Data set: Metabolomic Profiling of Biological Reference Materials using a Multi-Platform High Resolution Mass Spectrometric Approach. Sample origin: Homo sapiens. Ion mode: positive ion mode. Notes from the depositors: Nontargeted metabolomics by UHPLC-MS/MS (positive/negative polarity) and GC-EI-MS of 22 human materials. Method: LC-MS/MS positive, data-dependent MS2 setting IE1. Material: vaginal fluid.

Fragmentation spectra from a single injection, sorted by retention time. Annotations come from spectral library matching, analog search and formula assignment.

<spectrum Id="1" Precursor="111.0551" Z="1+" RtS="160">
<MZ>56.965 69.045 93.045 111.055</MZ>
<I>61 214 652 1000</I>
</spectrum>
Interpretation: Ion C5H7N2O+, likely [M+H]+ of C5H6N2O; structure open. Class: Organooxygen compounds.
Ranked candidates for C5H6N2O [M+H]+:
  1-(1H-imidazol-5-yl)ethanone, CC(=O)c1cnc[nH]1 0.16
  not listed 0.84
Fragment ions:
  69.045: C3H5N2+ (C2H2O lost)
  93.045: C5H5N2+ (H2O lost)
  111.055: C5H7N2O+ precursor

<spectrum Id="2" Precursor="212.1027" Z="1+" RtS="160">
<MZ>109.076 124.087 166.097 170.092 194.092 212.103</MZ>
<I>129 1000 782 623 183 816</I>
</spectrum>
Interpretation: Formula C9H13N3O3, ion [M+H]+. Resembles N-Acetyl-3-methylhistidine (CC(=O)NC(Cc1cncn1C)C(=O)O) but not peak for peak; possibly an isomer. Compound class: Organic acids and derivatives / Carboxylic acids and derivatives.
Fragment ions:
  109.076: C6H9N2+ (C3H5NO3 lost)
  124.087: C6H10N3+ (C3H4O3 lost)
  166.097: C8H12N3O+ (CH2O2 lost)
  170.092: C7H12N3O2+ (C2H2O lost)
  194.092: C9H12N3O2+ (H2O lost)
  212.103: C9H14N3O3+ precursor

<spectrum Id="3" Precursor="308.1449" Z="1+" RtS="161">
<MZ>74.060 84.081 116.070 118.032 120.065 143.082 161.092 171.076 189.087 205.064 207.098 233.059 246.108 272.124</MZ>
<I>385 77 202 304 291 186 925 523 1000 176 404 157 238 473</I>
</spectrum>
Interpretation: Ion C11H22N3O7+, likely [M+H]+ of C11H21N3O7; structure open. Class: Polypeptides.
Ranked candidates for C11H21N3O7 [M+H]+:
  Thr-Ser-Thr, CC(O)C(N)C(=O)NC(CO)C(=O)NC(C(=O)O)C(C)O 0.44
  not listed 0.56
Fragment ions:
  74.060: C3H8NO+
  84.081: C5H10N+
  116.070: C5H10NO2+ (C6H12N2O5 lost)
  120.065: C4H10NO3+ (C7H12N2O4 lost)
  143.082: C6H11N2O2+ (C5H11NO5 lost)
  161.092: C6H13N2O3+ (C5H9NO4 lost)
  171.076: C7H11N2O3+ (C4H11NO4 lost)
  189.087: C7H13N2O4+ (C4H9NO3 lost)
  207.098: C7H15N2O5+ (C4H7NO2 lost)
  246.108: C9H16N3O5+ (C2H6O2 lost)
  272.124: C11H18N3O5+ (2 H2O lost)

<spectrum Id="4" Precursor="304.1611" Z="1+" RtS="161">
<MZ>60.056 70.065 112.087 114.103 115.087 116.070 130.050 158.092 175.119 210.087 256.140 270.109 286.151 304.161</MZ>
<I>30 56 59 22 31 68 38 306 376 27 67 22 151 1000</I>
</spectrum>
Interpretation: Ion formula C11H22N5O5+; adduct and structure open. Class: Carboxylic acids and derivatives.
Fragment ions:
  70.065: C4H8N+
  112.087: C5H10N3+ (C6H12N2O5 lost)
  114.103: C5H12N3+ (C6H10N2O5 lost)
  115.087: C5H11N2O+ (C6H11N3O4 lost)
  116.070: C5H10NO2+ (C6H12N4O3 lost)
  130.050: C5H8NO3+ (C6H14N4O2 lost)
  158.092: C6H12N3O2+ (C5H10N2O3 lost)
  175.119: C6H15N4O2+ (C5H7NO3 lost)
  210.087: C9H12N3O3+ (C2H10N2O2 lost)
  256.140: C10H18N5O3+ (CH4O2 lost)
  286.151: C11H20N5O4+ (H2O lost)
  304.161: C11H22N5O5+ precursor

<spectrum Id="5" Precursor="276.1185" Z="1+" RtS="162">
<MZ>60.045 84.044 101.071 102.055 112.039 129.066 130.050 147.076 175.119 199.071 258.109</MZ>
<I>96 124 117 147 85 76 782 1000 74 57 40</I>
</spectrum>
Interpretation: Ion formula C10H18N3O6+; adduct and structure open. Class: Carboxylic acids and derivatives.
Fragment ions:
  60.045: C2H6NO+
  84.044: C4H6NO+ (C6H12N2O5 lost)
  101.071: C4H9N2O+ (C6H9NO5 lost)
  102.055: C4H8NO2+ (C6H10N2O4 lost)
  112.039: C5H6NO2+ (C5H12N2O4 lost)
  129.066: C5H9N2O2+ (C5H9NO4 lost)
  130.050: C5H8NO3+ (C5H10N2O3 lost)
  147.076: C5H11N2O3+ (C5H7NO3 lost)
  199.071: C8H11N2O4+ (C2H7NO2 lost)
  258.109: C10H16N3O5+ (H2O lost)

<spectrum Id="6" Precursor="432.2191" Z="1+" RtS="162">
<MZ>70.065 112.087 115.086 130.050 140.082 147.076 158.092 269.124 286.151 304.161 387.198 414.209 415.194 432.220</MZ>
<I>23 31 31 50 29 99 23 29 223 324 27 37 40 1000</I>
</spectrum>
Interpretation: Ion C16H30N7O7+, likely [M+H]+ of C16H29N7O7; structure open.
Fragment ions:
  70.065: C4H8N+
  112.087: C5H10N3+
  115.086: C5H11N2O+
  130.050: C5H8NO3+
  140.082: C6H10N3O+
  147.076: C5H11N2O3+
  158.092: C6H12N3O2+
  269.124: C11H17N4O4+ (C5H13N3O3 lost)
  286.151: C11H20N5O4+ (C5H10N2O3 lost)
  304.161: C11H22N5O5+ (C5H8N2O2 lost)
  387.198: C15H27N6O6+ (CH3NO lost)
  414.209: C16H28N7O6+ (H2O lost)
  415.194: C16H27N6O7+ (NH3 lost)
  432.220: C16H30N7O7+ precursor

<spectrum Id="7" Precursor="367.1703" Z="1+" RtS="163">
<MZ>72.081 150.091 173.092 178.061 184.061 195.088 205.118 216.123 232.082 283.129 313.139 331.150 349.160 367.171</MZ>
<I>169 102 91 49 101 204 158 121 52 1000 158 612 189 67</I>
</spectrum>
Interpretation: Ion C14H27N2O9+, likely [M+H]+ of C14H26N2O9; structure open. Class: Carboxylic acids and derivatives.
Fragment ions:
  72.081: C4H10N+
  150.091: C9H12NO+
  173.092: C7H13N2O3+ (C7H14O6 lost)
  184.061: C8H10NO4+ (C6H17NO5 lost)
  205.118: C8H17N2O4+ (C6H10O5 lost)
  216.123: C10H18NO4+ (C4H9NO5 lost)
  232.082: C9H14NO6+ (C5H13NO3 lost)
  283.129: C13H19N2O5+ (CH8O4 lost)
  313.139: C14H21N2O6+ (3 H2O lost)
  331.150: C14H23N2O7+ (2 H2O lost)
  349.160: C14H25N2O8+ (H2O lost)
  367.171: C14H27N2O9+ precursor

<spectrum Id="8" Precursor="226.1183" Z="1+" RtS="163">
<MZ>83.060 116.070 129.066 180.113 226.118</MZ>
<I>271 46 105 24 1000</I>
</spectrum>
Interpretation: Ion C10H16N3O3+, likely [M+H]+ of C10H15N3O3; structure open. Class: Carboxylic acids and derivatives.
Ranked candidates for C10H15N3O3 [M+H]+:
  NC1=NC(C(=O)N2CCCC2C(=O)O)CC1 (in silico) 0.17
  not listed 0.83
Fragment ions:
  83.060: C4H7N2+ (C6H9NO3 lost)
  116.070: C5H10NO2+ (C5H6N2O lost)
  129.066: C5H9N2O2+ (C5H7NO lost)
  180.113: C9H14N3O+ (CH2O2 lost)
  226.118: C10H16N3O3+ precursor

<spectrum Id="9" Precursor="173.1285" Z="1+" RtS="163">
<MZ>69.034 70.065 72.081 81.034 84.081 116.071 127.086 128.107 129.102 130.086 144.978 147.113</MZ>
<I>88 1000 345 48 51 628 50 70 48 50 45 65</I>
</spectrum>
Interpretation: Ion formula C8H17N2O2+; adduct and structure open.
Fragment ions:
  69.034: C4H5O+ (C4H12N2O lost)
  70.065: C4H8N+ (C4H9NO2 lost)
  72.081: C4H10N+ (C4H7NO2 lost)
  81.034: C5H5O+ (C3H12N2O lost)
  84.081: C5H10N+ (C3H7NO2 lost)
  116.071: C5H10NO2+ (C3H7N lost)
  127.086: C6H11N2O+ (C2H6O lost)
  128.107: C7H14NO+ (CH3NO lost)
  129.102: C6H13N2O+ (C2H4O lost)
  130.086: C6H12NO2+ (C2H5N lost)
  147.113: C6H15N2O2+ (C2H2 lost)

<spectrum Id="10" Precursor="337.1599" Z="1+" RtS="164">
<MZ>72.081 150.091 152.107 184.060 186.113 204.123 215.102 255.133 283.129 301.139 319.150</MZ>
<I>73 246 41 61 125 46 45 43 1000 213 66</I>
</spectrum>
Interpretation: Ion C13H25N2O8+, likely [M+H]+ of C13H24N2O8; structure open. Class: Carboxylic acids and derivatives.
Ranked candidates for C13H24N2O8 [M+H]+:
  CC(C)C(NC(=O)CNC(C=O)C(O)C(O)C(O)CO)C(=O)O (in silico) 0.07
  N(alpha)-formyl-N(epsilon)-fructosyllysine, O=CNC(CCCCNCC(=O)C(O)C(O)C(O)CO)C(=O)O 0.03
  not listed 0.90
Fragment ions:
  72.081: C4H10N+
  150.091: C9H12NO+ (C4H13NO7 lost)
  152.107: C9H14NO+ (C4H11NO7 lost)
  184.060: C8H10NO4+ (C5H15NO4 lost)
  186.113: C9H16NO3+ (C4H9NO5 lost)
  204.123: C9H18NO4+ (C4H7NO4 lost)
  215.102: C9H15N2O4+ (C4H10O4 lost)
  255.133: C12H19N2O4+ (CH6O4 lost)
  283.129: C13H19N2O5+ (3 H2O lost)
  301.139: C13H21N2O6+ (2 H2O lost)
  319.150: C13H23N2O7+ (H2O lost)

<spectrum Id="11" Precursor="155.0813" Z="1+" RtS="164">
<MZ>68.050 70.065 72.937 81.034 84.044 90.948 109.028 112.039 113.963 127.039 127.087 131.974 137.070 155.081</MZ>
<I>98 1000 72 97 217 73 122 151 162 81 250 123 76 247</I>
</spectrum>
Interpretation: Ion formula C7H11N2O2+; adduct and structure open.
Ranked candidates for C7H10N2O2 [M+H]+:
  Cyclo-prolylglycine, O=C1NCC(=O)N2CCCC12 0.20
  3-prop-2-enylpiperazine-2,5-dione, C=CCC1NC(=O)CNC1=O 0.05
  not listed 0.75
Fragment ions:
  68.050: C4H6N+ (C3H5NO2 lost)
  70.065: C4H8N+ (C3H3NO2 lost)
  81.034: C5H5O+ (C2H6N2O lost)
  84.044: C4H6NO+ (C3H5NO lost)
  109.028: C6H5O2+ (CH6N2 lost)
  112.039: C5H6NO2+ (C2H5N lost)
  127.087: C6H11N2O+ (CO lost)
  137.070: C7H9N2O+ (H2O lost)
  155.081: C7H11N2O2+ precursor

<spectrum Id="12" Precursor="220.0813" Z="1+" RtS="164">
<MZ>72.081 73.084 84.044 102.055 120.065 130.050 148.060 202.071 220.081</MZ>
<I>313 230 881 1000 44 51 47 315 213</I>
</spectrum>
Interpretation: Ion C8H14NO6+, likely [M+H]+ of C8H13NO6; structure open. Class: Carboxylic acids and derivatives.
Ranked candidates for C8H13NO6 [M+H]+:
  CC(OC(=O)C(N)CCC(=O)O)C(=O)O (in silico) 0.12
  4-amino-5-(2-hydroxypropanoyloxy)-5-oxopentanoic acid, CC(O)C(=O)OC(=O)C(N)CCC(=O)O 0.06
  N-lactoylglutamic acid, CC(O)C(=O)NC(CCC(=O)O)C(=O)O 0.03
  not listed 0.79
Fragment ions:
  72.081: C4H10N+ (C4H4O6 lost)
  84.044: C4H6NO+ (C4H8O5 lost)
  102.055: C4H8NO2+ (C4H6O4 lost)
  120.065: C4H10NO3+ (C4H4O3 lost)
  130.050: C5H8NO3+ (C3H6O3 lost)
  148.060: C5H10NO4+ (C3H4O2 lost)
  202.071: C8H12NO5+ (H2O lost)
  220.081: C8H14NO6+ precursor
